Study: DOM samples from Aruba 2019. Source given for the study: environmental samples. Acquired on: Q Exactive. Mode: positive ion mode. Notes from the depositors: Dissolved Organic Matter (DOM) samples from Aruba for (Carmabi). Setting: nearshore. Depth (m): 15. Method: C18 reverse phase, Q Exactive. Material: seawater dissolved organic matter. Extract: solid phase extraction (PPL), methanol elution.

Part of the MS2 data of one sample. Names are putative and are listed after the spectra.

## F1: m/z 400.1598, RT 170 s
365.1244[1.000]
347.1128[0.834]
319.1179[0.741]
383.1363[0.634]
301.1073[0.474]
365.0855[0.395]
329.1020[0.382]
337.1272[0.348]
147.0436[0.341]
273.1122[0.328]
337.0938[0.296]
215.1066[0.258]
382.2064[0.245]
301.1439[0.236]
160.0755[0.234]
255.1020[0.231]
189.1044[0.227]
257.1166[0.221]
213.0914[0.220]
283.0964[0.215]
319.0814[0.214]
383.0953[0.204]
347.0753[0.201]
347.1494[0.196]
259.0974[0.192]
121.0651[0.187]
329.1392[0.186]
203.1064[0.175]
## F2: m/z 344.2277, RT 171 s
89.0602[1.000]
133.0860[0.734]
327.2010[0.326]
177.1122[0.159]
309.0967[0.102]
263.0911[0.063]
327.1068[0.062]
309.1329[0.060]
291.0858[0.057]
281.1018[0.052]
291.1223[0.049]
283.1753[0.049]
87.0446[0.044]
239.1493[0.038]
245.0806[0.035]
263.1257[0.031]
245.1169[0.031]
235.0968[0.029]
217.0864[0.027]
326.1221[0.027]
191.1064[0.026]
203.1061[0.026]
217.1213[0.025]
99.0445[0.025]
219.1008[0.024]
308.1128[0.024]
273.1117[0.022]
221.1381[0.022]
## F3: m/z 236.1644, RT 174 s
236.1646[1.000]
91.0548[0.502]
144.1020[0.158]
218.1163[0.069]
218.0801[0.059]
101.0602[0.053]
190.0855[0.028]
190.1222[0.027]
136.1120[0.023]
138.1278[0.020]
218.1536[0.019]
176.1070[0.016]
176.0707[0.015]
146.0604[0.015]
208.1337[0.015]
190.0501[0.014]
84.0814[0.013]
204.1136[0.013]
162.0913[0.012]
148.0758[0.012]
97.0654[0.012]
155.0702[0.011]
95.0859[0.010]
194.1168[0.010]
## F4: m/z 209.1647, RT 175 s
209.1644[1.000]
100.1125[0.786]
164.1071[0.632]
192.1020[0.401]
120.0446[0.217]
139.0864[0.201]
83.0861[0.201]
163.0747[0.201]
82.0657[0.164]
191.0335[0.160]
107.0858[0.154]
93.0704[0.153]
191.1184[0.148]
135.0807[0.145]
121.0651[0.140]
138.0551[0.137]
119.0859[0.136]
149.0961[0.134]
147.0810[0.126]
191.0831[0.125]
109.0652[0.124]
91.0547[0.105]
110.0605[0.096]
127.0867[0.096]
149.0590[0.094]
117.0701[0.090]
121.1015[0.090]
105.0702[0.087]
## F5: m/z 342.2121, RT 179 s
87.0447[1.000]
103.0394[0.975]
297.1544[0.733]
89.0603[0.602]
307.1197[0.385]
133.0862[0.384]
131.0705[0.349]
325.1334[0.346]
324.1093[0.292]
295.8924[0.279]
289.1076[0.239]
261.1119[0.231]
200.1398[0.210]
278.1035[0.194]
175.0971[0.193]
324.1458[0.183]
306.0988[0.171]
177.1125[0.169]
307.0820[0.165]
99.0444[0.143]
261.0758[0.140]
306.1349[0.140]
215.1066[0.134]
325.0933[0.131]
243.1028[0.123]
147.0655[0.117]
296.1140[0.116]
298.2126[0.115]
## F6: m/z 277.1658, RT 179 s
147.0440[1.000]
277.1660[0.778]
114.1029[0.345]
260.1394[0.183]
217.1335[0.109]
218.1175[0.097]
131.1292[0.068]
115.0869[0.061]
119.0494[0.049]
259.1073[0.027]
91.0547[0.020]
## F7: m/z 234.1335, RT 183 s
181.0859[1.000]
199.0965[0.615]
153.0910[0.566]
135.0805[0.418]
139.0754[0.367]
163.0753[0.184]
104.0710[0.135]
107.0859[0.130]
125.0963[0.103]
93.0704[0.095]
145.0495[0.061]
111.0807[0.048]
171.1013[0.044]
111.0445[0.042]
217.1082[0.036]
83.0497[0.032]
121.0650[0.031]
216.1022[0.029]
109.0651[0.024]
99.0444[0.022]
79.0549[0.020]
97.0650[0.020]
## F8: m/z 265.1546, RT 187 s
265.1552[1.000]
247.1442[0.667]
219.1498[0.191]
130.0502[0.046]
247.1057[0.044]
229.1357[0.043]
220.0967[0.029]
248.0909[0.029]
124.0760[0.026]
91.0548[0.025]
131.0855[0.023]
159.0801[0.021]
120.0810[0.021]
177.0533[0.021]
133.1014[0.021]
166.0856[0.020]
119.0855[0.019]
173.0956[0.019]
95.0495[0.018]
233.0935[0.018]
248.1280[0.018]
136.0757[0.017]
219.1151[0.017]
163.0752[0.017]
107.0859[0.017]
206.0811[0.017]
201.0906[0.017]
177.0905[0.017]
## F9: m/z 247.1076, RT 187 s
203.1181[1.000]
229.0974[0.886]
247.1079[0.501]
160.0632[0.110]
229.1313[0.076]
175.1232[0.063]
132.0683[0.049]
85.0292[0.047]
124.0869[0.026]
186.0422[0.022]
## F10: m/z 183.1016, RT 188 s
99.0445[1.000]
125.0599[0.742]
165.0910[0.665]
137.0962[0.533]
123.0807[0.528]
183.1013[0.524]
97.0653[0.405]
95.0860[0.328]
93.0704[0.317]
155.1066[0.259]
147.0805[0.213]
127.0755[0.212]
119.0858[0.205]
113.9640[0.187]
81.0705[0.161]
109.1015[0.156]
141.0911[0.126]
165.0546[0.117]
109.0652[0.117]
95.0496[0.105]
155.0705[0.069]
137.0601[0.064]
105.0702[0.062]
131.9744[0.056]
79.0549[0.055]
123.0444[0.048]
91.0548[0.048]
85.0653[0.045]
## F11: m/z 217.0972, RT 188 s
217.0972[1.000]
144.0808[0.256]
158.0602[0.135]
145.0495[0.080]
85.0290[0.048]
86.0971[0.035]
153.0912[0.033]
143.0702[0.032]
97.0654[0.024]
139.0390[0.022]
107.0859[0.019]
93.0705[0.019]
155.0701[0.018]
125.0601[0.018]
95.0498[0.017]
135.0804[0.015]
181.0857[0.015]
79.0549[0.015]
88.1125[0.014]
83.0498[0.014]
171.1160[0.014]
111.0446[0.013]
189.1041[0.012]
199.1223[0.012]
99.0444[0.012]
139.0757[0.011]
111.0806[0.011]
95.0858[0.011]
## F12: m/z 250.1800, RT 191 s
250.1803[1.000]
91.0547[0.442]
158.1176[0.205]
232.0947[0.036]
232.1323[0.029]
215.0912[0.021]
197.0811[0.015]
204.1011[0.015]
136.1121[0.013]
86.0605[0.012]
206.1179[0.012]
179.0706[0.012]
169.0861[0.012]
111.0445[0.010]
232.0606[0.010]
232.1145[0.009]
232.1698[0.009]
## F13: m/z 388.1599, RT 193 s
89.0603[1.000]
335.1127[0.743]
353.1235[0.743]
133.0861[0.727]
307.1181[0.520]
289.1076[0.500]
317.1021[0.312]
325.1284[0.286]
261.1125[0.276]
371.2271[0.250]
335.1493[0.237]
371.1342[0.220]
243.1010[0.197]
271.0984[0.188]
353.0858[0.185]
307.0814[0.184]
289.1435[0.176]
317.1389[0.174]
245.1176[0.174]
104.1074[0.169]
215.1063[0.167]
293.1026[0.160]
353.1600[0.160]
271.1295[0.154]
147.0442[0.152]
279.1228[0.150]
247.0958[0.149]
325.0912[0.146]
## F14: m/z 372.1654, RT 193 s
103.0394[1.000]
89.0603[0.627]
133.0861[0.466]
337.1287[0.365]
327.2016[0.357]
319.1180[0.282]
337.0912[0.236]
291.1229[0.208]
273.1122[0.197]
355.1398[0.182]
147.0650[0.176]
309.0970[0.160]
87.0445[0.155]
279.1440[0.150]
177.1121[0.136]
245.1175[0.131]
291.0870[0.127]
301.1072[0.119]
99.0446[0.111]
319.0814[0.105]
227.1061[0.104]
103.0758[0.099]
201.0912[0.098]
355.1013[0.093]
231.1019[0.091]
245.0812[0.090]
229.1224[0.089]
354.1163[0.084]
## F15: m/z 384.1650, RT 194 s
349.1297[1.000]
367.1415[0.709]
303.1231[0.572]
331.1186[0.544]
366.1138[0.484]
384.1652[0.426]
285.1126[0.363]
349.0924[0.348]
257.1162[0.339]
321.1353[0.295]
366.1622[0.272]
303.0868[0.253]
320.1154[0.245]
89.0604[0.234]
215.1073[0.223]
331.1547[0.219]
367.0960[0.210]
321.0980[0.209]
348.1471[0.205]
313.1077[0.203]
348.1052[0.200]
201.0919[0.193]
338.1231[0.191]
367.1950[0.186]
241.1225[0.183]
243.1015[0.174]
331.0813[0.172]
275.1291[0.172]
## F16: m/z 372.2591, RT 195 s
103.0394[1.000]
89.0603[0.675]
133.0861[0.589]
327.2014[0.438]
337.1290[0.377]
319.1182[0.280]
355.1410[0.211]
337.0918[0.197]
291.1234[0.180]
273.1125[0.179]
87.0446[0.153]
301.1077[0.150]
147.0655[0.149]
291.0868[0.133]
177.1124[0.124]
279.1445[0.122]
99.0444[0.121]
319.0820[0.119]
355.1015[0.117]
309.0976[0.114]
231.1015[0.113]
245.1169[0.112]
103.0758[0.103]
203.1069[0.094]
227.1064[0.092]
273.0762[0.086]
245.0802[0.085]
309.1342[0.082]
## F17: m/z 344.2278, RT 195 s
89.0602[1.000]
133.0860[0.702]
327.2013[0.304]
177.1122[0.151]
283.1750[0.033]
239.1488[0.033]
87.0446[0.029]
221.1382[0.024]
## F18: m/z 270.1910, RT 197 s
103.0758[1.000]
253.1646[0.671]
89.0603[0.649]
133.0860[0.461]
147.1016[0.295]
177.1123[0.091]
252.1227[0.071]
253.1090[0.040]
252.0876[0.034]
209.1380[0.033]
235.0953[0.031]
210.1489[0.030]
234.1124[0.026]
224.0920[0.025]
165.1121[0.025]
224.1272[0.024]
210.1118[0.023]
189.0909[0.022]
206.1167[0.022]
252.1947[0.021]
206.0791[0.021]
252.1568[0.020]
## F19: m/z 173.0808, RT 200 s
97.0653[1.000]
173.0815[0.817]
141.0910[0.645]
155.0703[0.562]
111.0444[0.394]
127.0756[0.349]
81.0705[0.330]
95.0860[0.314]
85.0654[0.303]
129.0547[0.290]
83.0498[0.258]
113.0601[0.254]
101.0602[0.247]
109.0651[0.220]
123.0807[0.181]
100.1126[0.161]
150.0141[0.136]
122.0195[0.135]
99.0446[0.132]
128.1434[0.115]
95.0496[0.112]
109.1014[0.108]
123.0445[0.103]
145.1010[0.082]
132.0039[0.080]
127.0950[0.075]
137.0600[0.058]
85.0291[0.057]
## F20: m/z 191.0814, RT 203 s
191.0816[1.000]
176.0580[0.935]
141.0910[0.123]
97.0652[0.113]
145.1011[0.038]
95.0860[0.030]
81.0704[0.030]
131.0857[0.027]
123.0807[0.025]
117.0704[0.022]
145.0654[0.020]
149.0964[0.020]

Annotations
F1 (400.1598): Ion formula C18H26NO9+; adduct and structure open. (p = 1.00).
Peak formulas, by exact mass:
- 121.0651 = C8H9O+
- 147.0436 = C9H7O2+
- 160.0755 = C10H10NO+
- 203.1064 = C13H15O2+
- 213.0914 = C14H13O2+
- 215.1066 = C14H15O2+
- 255.1020 = C16H15O3+
- 259.0974 = C15H15O4+
- 273.1122 = C16H17O4+
- 283.0964 = C17H15O4+
- 301.1073 = C17H17O5+ loss of CH9NO4
- 319.0814 = C16H15O7+ loss of C2H11NO2
- 319.1179 = C17H19O6+ loss of CH7NO3
- 329.1020 = C18H17O6+ loss of H9NO3
- 347.1128 = C18H19O7+ loss of 2 H2O + NH3
- 365.1244 = C18H21O8+ loss of H2O + NH3
F2 (344.2277): heptaethylene glycol, OCCOCCOCCOCCOCCOCCOCCO or a close isomer (C14H30O8, [M+NH4]+). (p = 0.90).
Ranked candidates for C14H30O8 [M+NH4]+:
- heptaethylene glycol, OCCOCCOCCOCCOCCOCCOCCO: 0.15
- not listed: 0.85
Peak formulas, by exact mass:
- 87.0446 = C4H7O2+
- 89.0602 = C4H9O2+
- 133.0860 = C6H13O3+
- 177.1122 = C8H17O4+
- 283.1753 = C12H27O7+ loss of C2H7NO
- 327.2010 = C14H31O8+ loss of NH3
F3 (236.1644): Ion C14H22NO2+, likely [M+H]+ of C14H21NO2; structure open. (p = 0.72).
Ranked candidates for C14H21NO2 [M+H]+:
- 5-(1-phenylpropan-2-ylamino)pentanoic acid, CC(Cc1ccccc1)NCCCCC(=O)O: 0.18
- 3-methyl-2-(1-phenylpropan-2-ylamino)butanoic acid, CC(Cc1ccccc1)NC(C(=O)O)C(C)C: 0.04
- not listed: 0.78
Peak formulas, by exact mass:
- 91.0548 = C7H7+
- 101.0602 = C5H9O2+
- 136.1120 = C9H14N+
- 144.1020 = C7H14NO2+ loss of C7H8
- 190.1222 = C12H16NO+ loss of C2H6O
- 236.1646 = C14H22NO2+ (precursor)
F4 (209.1647): Ion formula C12H21N2O+; adduct and structure open.
Peak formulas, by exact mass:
- 82.0657 = C5H8N+
- 83.0861 = C6H11+
- 91.0547 = C7H7+
- 93.0704 = C7H9+
- 100.1125 = C6H14N+
- 105.0702 = C8H9+
- 107.0858 = C8H11+
- 109.0652 = C7H9O+
- 110.0605 = C6H8NO+ loss of C6H13N
- 117.0701 = C9H9+ loss of C3H12N2O
- 119.0859 = C9H11+ loss of C3H10N2O
- 121.0651 = C8H9O+ loss of C4H12N2
- 121.1015 = C9H13+ loss of C3H8N2O
- 127.0867 = C6H11N2O+ loss of C6H10
- 135.0807 = C9H11O+ loss of C3H10N2
- 139.0864 = C7H11N2O+ loss of C5H10
- 149.0961 = C10H13O+ loss of C2H8N2
- 164.1071 = C10H14NO+ loss of C2H7N
- 209.1644 = C12H21N2O+ (precursor)
F5 (342.2121): Ion C14H32NO8+, likely [M+NH4]+ of C14H28O8; structure open. (p = 0.95).
Peak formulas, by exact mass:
- 87.0447 = C4H7O2+
- 89.0603 = C4H9O2+
- 99.0444 = C5H7O2+
- 103.0394 = C4H7O3+
- 131.0705 = C6H11O3+
- 133.0862 = C6H13O3+
- 147.0655 = C6H11O4+
- 175.0971 = C8H15O4+
- 177.1125 = C8H17O4+
- 297.1544 = C12H25O8+ loss of C2H7N
F6 (277.1658): C14H20N4O2, seen as [M+H]+. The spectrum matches Coumaroyl agmatine, NC(N)=NCCCCNC(=O)C=Cc1ccc(O)cc1 (MSI level 2). (Phenylpropanoids and polyketides > Cinnamic acids and derivatives).
Peak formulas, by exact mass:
- 91.0547 = C7H7+ benzyl/tropylium
- 114.1029 = C5H12N3+ (*CCCCN=C(N)N)
- 115.0869 = C5H11N2O+
- 119.0494 = C8H7O+ (*C=Cc1ccc(O)cc1)
- 131.1292 = C5H15N4+ (*NCCCCN=C(N)N)
- 147.0440 = C9H7O2+ coumaroyl acylium
- 217.1335 = C13H17N2O+ loss of CH4N2O
- 218.1175 = C13H16NO2+ (*CCCCNC(=O)C=Cc1ccc(O)cc1)
- 260.1394 = C14H18N3O2+ loss of NH3
- 277.1660 = C14H21N4O2+ (precursor)
F7 (234.1335): Ion formula C10H20NO5+; adduct and structure open. (p = 1.00).
Peak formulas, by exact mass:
- 93.0704 = C7H9+
- 107.0859 = C8H11+
- 111.0445 = C6H7O2+
- 111.0807 = C7H11O+
- 125.0963 = C8H13O+
- 135.0805 = C9H11O+ loss of CH9NO4
- 139.0754 = C8H11O2+ loss of C2H9NO3
- 145.0495 = C6H9O4+ loss of C4H11NO
- 153.0910 = C9H13O2+ loss of CH7NO3
- 163.0753 = C10H11O2+ loss of H9NO3
- 171.1013 = C9H15O3+ loss of CH5NO2
- 181.0859 = C10H13O3+ loss of 2 H2O + NH3
- 199.0965 = C10H15O4+ loss of H2O + NH3
F8 (265.1546): Ion formula C14H21N2O3+; adduct and structure open. (p = 1.00).
Peak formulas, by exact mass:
- 130.0502 = C5H8NO3+
- 219.1498 = C13H19N2O+ loss of CH2O2
- 220.0967 = C12H14NO3+ loss of C2H7N
- 247.1442 = C14H19N2O2+ loss of H2O
- 265.1552 = C14H21N2O3+ (precursor)
F9 (247.1076): Ion formula C13H15N2O3+; adduct and structure open.
Peak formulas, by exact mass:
- 85.0292 = C4H5O2+
- 160.0632 = C9H8N2O+•
- 175.1232 = C11H15N2+ loss of C2O3
- 203.1181 = C12H15N2O+ loss of CO2
- 229.0974 = C13H13N2O2+ loss of H2O
- 247.1079 = C13H15N2O3+ (precursor)
F10 (183.1016): Ion formula C10H15O3+; adduct and structure open. (p = 1.00).
Peak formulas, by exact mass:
- 79.0549 = C6H7+
- 81.0705 = C6H9+
- 85.0653 = C5H9O+ loss of C5H6O2
- 91.0548 = C7H7+ loss of C3H8O3
- 93.0704 = C7H9+ loss of C3H6O3
- 95.0496 = C6H7O+ loss of C4H8O2
- 95.0860 = C7H11+ loss of C3H4O3
- 97.0653 = C6H9O+ loss of C4H6O2
- 99.0445 = C5H7O2+ loss of C5H8O
- 105.0702 = C8H9+ loss of C2H6O3
- 109.0652 = C7H9O+ loss of C3H6O2
- 109.1015 = C8H13+ loss of C2H2O3
- 119.0858 = C9H11+ loss of CH2O2 + H2O
- 123.0444 = C7H7O2+ loss of C3H8O
- 123.0807 = C8H11O+ loss of C2H4O2
- 125.0599 = C7H9O2+ loss of C3H6O
- 127.0755 = C7H11O2+ loss of C3H4O
- 137.0601 = C8H9O2+ loss of C2H6O
- 137.0962 = C9H13O+ loss of CH2O2
- 141.0911 = C8H13O2+ loss of C2H2O
- 147.0805 = C10H11O+ loss of 2 H2O
- 155.0705 = C8H11O3+ loss of C2H4
- 155.1066 = C9H15O2+ loss of CO
- 165.0910 = C10H13O2+ loss of H2O
- 183.1013 = C10H15O3+ (precursor)
F11 (217.0972): Ion formula C12H13N2O2+; adduct and structure open. (p = 0.96).
Peak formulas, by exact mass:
- 79.0549 = C6H7+
- 83.0498 = C5H7O+
- 85.0290 = C4H5O2+
- 93.0705 = C7H9+
- 95.0498 = C6H7O+
- 97.0654 = C6H9O+
- 99.0444 = C5H7O2+
- 107.0859 = C8H11+
- 111.0446 = C6H7O2+
- 125.0601 = C7H9O2+ loss of C5H4N2
- 135.0804 = C9H11O+ loss of C3H2N2O
- 139.0757 = C8H11O2+ loss of C4H2N2
- 144.0808 = C10H10N+ loss of C2H3NO2
- 158.0602 = C10H8NO+ loss of C2H5NO
- 217.0972 = C12H13N2O2+ (precursor)
F12 (250.1800): Ion C15H24NO2+, likely [M]+ of C15H24NO2; structure open.
Ranked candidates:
- C[N+](C)(CCCCCC(=O)O)Cc1ccccc1 as [M]+ (in silico): 0.21
- 8-(benzylamino)octanoic acid, O=C(O)CCCCCCCNCc1ccccc1 as [M+H]+: 0.03
- not listed: 0.76
Peak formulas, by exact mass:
- 91.0547 = C7H7+
- 158.1176 = C8H16NO2+ loss of C7H8
- 250.1803 = C15H24NO2+ (precursor)
F13 (388.1599): Ion C17H26NO9+, likely [M+NH4]+ of C17H22O9; structure open. (p = 0.99).
Peak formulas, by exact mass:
- 89.0603 = C4H9O2+
- 133.0861 = C6H13O3+
- 147.0442 = C9H7O2+
- 215.1063 = C14H15O2+
- 245.1176 = C15H17O3+
- 261.1125 = C15H17O4+
- 279.1228 = C15H19O5+
- 289.1076 = C16H17O5+ loss of CH9NO4
- 293.1026 = C15H17O6+ loss of C2H9NO3
- 307.0814 = C15H15O7+ loss of C2H11NO2
- 307.1181 = C16H19O6+ loss of CH7NO3
- 317.1021 = C17H17O6+ loss of H9NO3
- 325.1284 = C16H21O7+ loss of CH5NO2
- 335.1127 = C17H19O7+ loss of 2 H2O + NH3
- 353.1235 = C17H21O8+ loss of H2O + NH3
- 371.1342 = C17H23O9+ loss of NH3
F14 (372.1654): Ion C17H26NO8+, likely [M+NH4]+ of C17H22O8; structure open.
Peak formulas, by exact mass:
- 87.0445 = C4H7O2+
- 89.0603 = C4H9O2+
- 99.0446 = C5H7O2+
- 103.0394 = C4H7O3+
- 103.0758 = C5H11O2+
- 133.0861 = C6H13O3+
- 147.0650 = C6H11O4+
- 177.1121 = C8H17O4+
- 201.0912 = C13H13O2+
- 227.1061 = C15H15O2+
- 229.1224 = C15H17O2+
- 231.1019 = C14H15O3+
- 245.0812 = C14H13O4+
- 245.1175 = C15H17O3+
- 273.1122 = C16H17O4+ loss of CH9NO4
- 279.1440 = C12H23O7+ loss of C5H3NO
- 291.0870 = C15H15O6+ loss of C2H11NO2
- 291.1229 = C16H19O5+ loss of CH7NO3
- 301.1072 = C17H17O5+ loss of H9NO3
- 309.0970 = C15H17O7+ loss of C2H9NO
- 319.1180 = C17H19O6+ loss of 2 H2O + NH3
- 337.1287 = C17H21O7+ loss of H2O + NH3
- 355.1398 = C17H23O8+ loss of NH3
F15 (384.1650): Ion C18H26NO8+, likely [M+NH4]+ of C18H22O8; structure open. (p = 0.96).
Peak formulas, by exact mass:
- 89.0604 = C4H9O2+
- 201.0919 = C13H13O2+
- 215.1073 = C14H15O2+
- 241.1225 = C16H17O2+
- 243.1015 = C15H15O3+
- 275.1291 = C16H19O4+
- 285.1126 = C17H17O4+ loss of CH9NO4
- 303.0868 = C16H15O6+ loss of C2H11NO2
- 303.1231 = C17H19O5+ loss of CH7NO3
- 313.1077 = C18H17O5+ loss of H9NO3
- 321.0980 = C16H17O7+ loss of C2H9NO
- 331.1186 = C18H19O6+ loss of 2 H2O + NH3
- 338.1231 = C16H20NO7+ loss of C2H6O
- 349.1297 = C18H21O7+ loss of H2O + NH3
- 384.1652 = C18H26NO8+ (precursor)
F16 (372.2591): Ion C16H38NO8+, likely [M+NH4]+ of C16H34O8; structure open. Class: Organooxygen compounds.
Peak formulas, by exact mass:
- 87.0446 = C4H7O2+
- 89.0603 = C4H9O2+
- 99.0444 = C5H7O2+
- 103.0394 = C4H7O3+
- 103.0758 = C5H11O2+
- 133.0861 = C6H13O3+
- 147.0655 = C6H11O4+
- 177.1124 = C8H17O4+
- 203.1069 = C13H15O2+
- 327.2014 = C14H31O8+ loss of C2H7N
F17 (344.2278): C14H30O8, seen as [M+NH4]+; assigned to heptaethylene glycol, OCCOCCOCCOCCOCCOCCOCCO. Class: Organooxygen compounds. (p = 0.96).
Ranked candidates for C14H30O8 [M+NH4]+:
- heptaethylene glycol, OCCOCCOCCOCCOCCOCCOCCO: 0.96
- not listed: 0.04
Peak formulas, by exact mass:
- 89.0602 = C4H9O2+ (*CCOCCO)
- 133.0860 = C6H13O3+ (*CCOCCOCCO)
- 177.1122 = C8H17O4+ (*CCOCCOCCOCCO)
- 327.2013 = C14H31O8+ loss of NH3
F18 (270.1910): C11H24O6, seen as [M+NH4]+; assigned to 2,5,8,11,14-Pentaoxahexadecan-16-ol, COCCOCCOCCOCCOCCO. Class: Organooxygen compounds.
Ranked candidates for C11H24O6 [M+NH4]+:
- 2,5,8,11,14-Pentaoxahexadecan-16-ol, COCCOCCOCCOCCOCCO: 0.94
- not listed: 0.06
Peak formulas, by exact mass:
- 89.0603 = C4H9O2+
- 103.0758 = C5H11O2+ (*CCOCCOC)
- 133.0860 = C6H13O3+
- 147.1016 = C7H15O3+ (*CCOCCOCCOC)
- 177.1123 = C8H17O4+ loss of C3H11NO2
- 253.1646 = C11H25O6+ loss of NH3
F19 (173.0808): Ion formula C8H13O4+; adduct and structure open. May be an in-source fragment. (p = 1.00).
Peak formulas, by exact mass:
- 81.0705 = C6H9+ loss of C2H4O4
- 83.0498 = C5H7O+ loss of C3H6O3
- 85.0291 = C4H5O2+ loss of C4H8O2
- 85.0654 = C5H9O+ loss of C3H4O3
- 95.0496 = C6H7O+ loss of C2H6O3
- 95.0860 = C7H11+ loss of CH2O4
- 97.0653 = C6H9O+ loss of C2H4O3
- 99.0446 = C5H7O2+ loss of C3H6O2
- 101.0602 = C5H9O2+ loss of C3H4O2
- 109.0651 = C7H9O+ loss of CH2O2 + H2O
- 111.0444 = C6H7O2+ loss of C2H6O2
- 113.0601 = C6H9O2+ loss of C2H4O2
- 123.0445 = C7H7O2+ loss of CH6O2
- 127.0756 = C7H11O2+ loss of CH2O2
- 129.0547 = C6H9O3+ loss of C2H4O
- 137.0600 = C8H9O2+ loss of 2 H2O
- 155.0703 = C8H11O3+ loss of H2O
- 173.0815 = C8H13O4+ (precursor)
F20 (191.0814): Ion formula C10H11N2O2+; adduct and structure open.
Peak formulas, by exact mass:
- 97.0652 = C6H9O+ loss of C4H2N2O
- 176.0580 = C9H8N2O2+•
- 191.0816 = C10H11N2O2+ (precursor)
